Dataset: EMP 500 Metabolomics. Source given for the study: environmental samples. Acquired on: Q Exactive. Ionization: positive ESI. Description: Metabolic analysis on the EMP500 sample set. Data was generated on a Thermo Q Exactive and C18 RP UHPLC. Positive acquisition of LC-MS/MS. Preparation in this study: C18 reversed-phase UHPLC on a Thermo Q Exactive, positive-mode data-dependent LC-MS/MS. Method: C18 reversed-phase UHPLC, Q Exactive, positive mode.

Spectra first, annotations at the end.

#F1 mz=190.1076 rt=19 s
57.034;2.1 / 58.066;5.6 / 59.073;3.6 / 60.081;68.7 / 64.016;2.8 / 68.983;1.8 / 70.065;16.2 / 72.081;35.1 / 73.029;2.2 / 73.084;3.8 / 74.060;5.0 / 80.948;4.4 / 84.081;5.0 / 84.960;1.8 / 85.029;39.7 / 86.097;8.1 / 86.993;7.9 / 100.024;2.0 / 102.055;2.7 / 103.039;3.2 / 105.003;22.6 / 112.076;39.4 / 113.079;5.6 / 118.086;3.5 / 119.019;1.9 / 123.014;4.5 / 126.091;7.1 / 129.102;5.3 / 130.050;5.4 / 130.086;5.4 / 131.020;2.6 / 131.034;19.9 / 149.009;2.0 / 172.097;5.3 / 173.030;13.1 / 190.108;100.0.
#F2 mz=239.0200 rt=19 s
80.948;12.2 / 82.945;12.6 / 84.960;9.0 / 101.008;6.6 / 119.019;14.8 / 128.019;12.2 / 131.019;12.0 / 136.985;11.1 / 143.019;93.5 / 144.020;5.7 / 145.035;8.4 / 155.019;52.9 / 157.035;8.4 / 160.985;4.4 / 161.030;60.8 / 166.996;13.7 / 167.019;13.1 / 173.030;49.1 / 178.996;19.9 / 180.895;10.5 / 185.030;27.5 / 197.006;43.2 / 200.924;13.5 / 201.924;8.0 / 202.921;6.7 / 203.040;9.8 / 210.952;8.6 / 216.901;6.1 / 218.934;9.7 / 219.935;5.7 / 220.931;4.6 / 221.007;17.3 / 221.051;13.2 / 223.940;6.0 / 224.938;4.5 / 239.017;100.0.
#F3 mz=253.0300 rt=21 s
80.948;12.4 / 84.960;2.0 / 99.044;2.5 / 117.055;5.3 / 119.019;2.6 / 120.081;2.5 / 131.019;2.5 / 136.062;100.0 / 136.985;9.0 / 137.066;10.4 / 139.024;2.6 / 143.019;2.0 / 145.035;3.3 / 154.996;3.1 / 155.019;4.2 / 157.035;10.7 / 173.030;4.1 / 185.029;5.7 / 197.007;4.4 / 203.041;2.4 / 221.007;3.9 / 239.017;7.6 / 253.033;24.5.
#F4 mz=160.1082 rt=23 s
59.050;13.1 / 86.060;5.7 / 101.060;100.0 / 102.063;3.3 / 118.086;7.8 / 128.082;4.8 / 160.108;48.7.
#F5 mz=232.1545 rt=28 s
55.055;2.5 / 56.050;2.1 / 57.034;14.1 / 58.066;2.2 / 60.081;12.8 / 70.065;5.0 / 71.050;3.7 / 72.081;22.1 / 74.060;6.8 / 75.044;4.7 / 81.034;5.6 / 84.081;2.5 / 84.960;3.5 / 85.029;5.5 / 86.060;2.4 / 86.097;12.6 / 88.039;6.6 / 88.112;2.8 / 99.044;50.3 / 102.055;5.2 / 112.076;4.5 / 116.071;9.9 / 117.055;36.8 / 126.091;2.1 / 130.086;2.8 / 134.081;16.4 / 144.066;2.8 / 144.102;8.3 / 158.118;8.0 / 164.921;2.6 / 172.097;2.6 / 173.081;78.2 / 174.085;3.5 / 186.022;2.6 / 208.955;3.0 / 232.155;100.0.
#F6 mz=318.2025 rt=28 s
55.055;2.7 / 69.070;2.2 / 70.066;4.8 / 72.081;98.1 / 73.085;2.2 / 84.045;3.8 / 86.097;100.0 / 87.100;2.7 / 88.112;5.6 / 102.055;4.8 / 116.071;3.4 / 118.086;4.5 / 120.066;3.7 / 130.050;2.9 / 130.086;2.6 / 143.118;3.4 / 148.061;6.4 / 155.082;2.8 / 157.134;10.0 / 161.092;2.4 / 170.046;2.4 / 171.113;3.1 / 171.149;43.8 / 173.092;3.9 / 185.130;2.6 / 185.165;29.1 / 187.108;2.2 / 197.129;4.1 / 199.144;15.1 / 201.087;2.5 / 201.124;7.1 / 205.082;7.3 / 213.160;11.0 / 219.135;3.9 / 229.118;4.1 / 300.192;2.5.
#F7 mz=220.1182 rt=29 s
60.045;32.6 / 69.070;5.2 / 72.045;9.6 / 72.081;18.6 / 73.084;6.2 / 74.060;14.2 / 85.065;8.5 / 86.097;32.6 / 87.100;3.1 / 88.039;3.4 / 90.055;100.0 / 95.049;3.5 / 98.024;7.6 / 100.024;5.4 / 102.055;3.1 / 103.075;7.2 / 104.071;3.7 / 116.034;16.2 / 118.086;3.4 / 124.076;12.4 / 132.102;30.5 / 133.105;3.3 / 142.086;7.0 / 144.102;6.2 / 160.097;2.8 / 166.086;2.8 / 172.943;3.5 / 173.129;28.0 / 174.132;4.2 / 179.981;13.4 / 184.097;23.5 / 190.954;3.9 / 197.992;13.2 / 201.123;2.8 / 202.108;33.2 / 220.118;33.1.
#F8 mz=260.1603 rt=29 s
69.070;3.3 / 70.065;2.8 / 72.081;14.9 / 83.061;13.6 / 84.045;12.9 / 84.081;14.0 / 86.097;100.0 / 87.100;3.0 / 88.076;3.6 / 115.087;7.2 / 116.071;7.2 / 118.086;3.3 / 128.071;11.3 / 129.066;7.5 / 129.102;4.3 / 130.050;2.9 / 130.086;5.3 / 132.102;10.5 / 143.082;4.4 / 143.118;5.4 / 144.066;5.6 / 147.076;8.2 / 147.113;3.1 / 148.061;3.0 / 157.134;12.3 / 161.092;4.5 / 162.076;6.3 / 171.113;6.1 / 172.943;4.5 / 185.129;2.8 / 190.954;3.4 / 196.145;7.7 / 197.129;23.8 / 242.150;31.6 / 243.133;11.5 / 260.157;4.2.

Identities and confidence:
F1 (190.1076): Composition C8H16NO4+; not identified further. (p = 1.00).
Peak assignments: m/z 58.066 C3H8N+ | m/z 60.081 C3H10N+ | m/z 70.065 C4H8N+ | m/z 72.081 C4H10N+ | m/z 74.060 C3H8NO+ | m/z 84.081 C5H10N+ | m/z 85.029 C4H5O2+ | m/z 86.097 C5H12N+ | m/z 103.039 C4H7O3+ loss of C4H9NO | m/z 112.076 C6H10NO+ loss of C2H6O3 | m/z 118.086 C5H12NO2+ loss of C3H4O2 | m/z 126.091 C7H12NO+ loss of CH2O2 + H2O | m/z 130.050 C5H8NO3+ loss of C3H8O | m/z 130.086 C6H12NO2+ loss of C2H4O2 | m/z 131.034 C5H7O4+ loss of C3H9N | m/z 172.097 C8H14NO3+ loss of H2O | m/z 190.108 C8H16NO4+ precursor
F2 (239.0200): Unknown.
F3 (253.0300): Unassigned.
F4 (160.1082): Likely formula C6H13N3O2 ([M+H]+, ion C6H14N3O2+). (p = 0.97).
Chance of each structure for C6H13N3O2 [M+H]+: Guanidinobutyric acid methyl ester, COC(=O)CCCNC(=N)N, p=0.37 | delta-guanidinovaleric acid, N=C(N)NCCCCC(=O)O, p=0.07 | other, p=0.56
Peak assignments: m/z 59.050 C3H7O+ | m/z 86.060 C4H8NO+ loss of C2H6N2O | m/z 101.060 C5H9O2+ loss of CH5N3 | m/z 118.086 C5H12NO2+ loss of CH2N2 | m/z 128.082 C5H10N3O+ loss of CH4O | m/z 160.108 C6H14N3O2+ precursor
F5 (232.1545): Composition C11H22NO4+; not identified further.
Chance of each structure for C11H22NO4 [M]+: (4-carboxy-3-propanoyloxybutyl)-trimethylazanium, CCC(=O)OC(CC[N+](C)(C)C)CC(=O)O, p=0.08 | CCC(=O)OC(CC(=O)OC)C[N+](C)(C)C (in silico), p=0.05 | other, p=0.87
Peak assignments: m/z 57.034 C3H5O+ | m/z 60.081 C3H10N+ | m/z 70.065 C4H8N+ | m/z 71.050 C4H7O+ | m/z 72.081 C4H10N+ | m/z 74.060 C3H8NO+ | m/z 75.044 C3H7O2+ | m/z 81.034 C5H5O+ | m/z 85.029 C4H5O2+ | m/z 86.097 C5H12N+ | m/z 88.039 C3H6NO2+ | m/z 99.044 C5H7O2+ | m/z 102.055 C4H8NO2+ | m/z 112.076 C6H10NO+ | m/z 116.071 C5H10NO2+ | m/z 117.055 C5H9O3+ | m/z 134.081 C5H12NO3+ loss of C6H10O | m/z 144.102 C7H14NO2+ loss of C4H8O2 | m/z 158.118 C8H16NO2+ loss of C3H6O2 | m/z 173.081 C8H13O4+ loss of C3H9N | m/z 232.155 C11H22NO4+ precursor
F6 (318.2025): Likely formula C14H27N3O5 ([M+H]+, ion C14H28N3O5+). Likely class: Polypeptides.
Peak assignments: m/z 70.066 C4H8N+ | m/z 72.081 C4H10N+ | m/z 86.097 C5H12N+ | m/z 88.112 C5H14N+ | m/z 102.055 C4H8NO2+ | m/z 118.086 C5H12NO2+ | m/z 148.061 C5H10NO4+ | m/z 157.134 C8H17N2O+ | m/z 171.149 C9H19N2O+ | m/z 185.165 C10H21N2O+ | m/z 197.129 C10H17N2O2+ | m/z 199.144 C10H19N2O2+ | m/z 201.124 C9H17N2O3+ | m/z 205.082 C7H13N2O5+ | m/z 213.160 C11H21N2O2+ | m/z 229.118 C10H17N2O4+ loss of C4H11NO
F7 (220.1182): Tentative: pantothenic acid (C9H17NO5, [M+H]+), CC(C)(CO)C(O)C(=O)NCCC(=O)O, or a close isomer.
Peak assignments: m/z 69.070 C5H9+ | m/z 72.045 C3H6NO+ | m/z 85.065 C5H9O+ | m/z 86.097 C5H12N+ | m/z 90.055 C3H8NO2+ | m/z 95.049 C6H7O+ | m/z 98.024 C4H4NO2+ | m/z 103.075 C5H11O2+ | m/z 116.034 C4H6NO3+ | m/z 124.076 C7H10NO+ loss of C2H8O4 | m/z 142.086 C7H12NO2+ loss of C2H6O3 | m/z 160.097 C7H14NO3+ loss of C2H4O2 | m/z 166.086 C9H12NO2+ loss of 3 H2O | m/z 184.097 C9H14NO3+ loss of 2 H2O | m/z 202.108 C9H16NO4+ loss of H2O | m/z 220.118 C9H18NO5+ precursor
F8 (260.1603): Likely formula C11H21N3O4 ([M+H]+, ion C11H22N3O4+). Likely class: Carboxylic acids and derivatives. (p = 0.97).
Chance of each structure for C11H21N3O4 [M+H]+: Gln-Ile, CCC(C)C(NC(=O)C(N)CCC(N)=O)C(=O)O, p=0.12 | other, p=0.88
Peak assignments: m/z 72.081 C4H10N+ | m/z 83.061 C4H7N2+ | m/z 84.045 C4H6NO+ | m/z 84.081 C5H10N+ | m/z 86.097 C5H12N+ | m/z 115.087 C5H11N2O+ | m/z 116.071 C5H10NO2+ | m/z 128.071 C6H10NO2+ | m/z 129.066 C5H9N2O2+ | m/z 129.102 C6H13N2O+ | m/z 130.086 C6H12NO2+ | m/z 132.102 C6H14NO2+ | m/z 143.082 C6H11N2O2+ | m/z 143.118 C7H15N2O+ | m/z 144.066 C6H10NO3+ | m/z 147.076 C5H11N2O3+ | m/z 157.134 C8H17N2O+ | m/z 161.092 C6H13N2O3+ loss of C5H9NO | m/z 162.076 C6H12NO4+ loss of C5H10N2 | m/z 171.113 C8H15N2O2+ loss of C3H7NO2 | m/z 196.145 C10H18N3O+ loss of CH2O2 + H2O | m/z 197.129 C10H17N2O2+ loss of CH5NO2 | m/z 242.150 C11H20N3O3+ loss of H2O | m/z 243.133 C11H19N2O4+ loss of NH3
